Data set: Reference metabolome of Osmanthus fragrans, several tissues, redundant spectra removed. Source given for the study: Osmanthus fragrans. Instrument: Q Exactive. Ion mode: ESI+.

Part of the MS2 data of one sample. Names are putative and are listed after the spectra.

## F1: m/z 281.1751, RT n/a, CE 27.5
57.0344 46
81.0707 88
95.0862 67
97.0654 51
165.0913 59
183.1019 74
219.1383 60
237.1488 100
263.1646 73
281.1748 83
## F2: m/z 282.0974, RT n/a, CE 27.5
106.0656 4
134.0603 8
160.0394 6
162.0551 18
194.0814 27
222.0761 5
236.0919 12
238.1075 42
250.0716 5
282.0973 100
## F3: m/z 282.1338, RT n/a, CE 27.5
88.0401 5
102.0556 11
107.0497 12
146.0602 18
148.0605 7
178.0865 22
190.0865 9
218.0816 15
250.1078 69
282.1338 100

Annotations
F1 (281.1751): Fragments: 263.1646 C16H23O3+, 237.1488 C14H21O3+, 219.1383 C14H19O2+, 183.1019 C10H15O3+, 95.0862 C7H11+, 81.0707 C6H9+. The ion is C16H25O4+.
F2 (282.0974): Assigned ions: 238.1075 C12H16NO4+, 194.0814 C10H12NO3+. Likely formula C13H15NO6 ([M+H]+, ion C13H16NO6+).
F3 (282.1338): Assigned ions: 250.1078 C13H16NO4+, 218.0816 C12H12NO3+, 178.0865 C10H12NO2+, 146.0602 C9H8NO+, 107.0497 C7H7O+, 102.0556 C4H8NO2+. The ion is C14H20NO5+.
Possible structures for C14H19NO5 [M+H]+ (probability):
  Sanfetrinem, COC1CCCC2C1=C(C(=O)O)N1C(=O)C(C(C)O)C21, p=0.10
  other, p=0.90
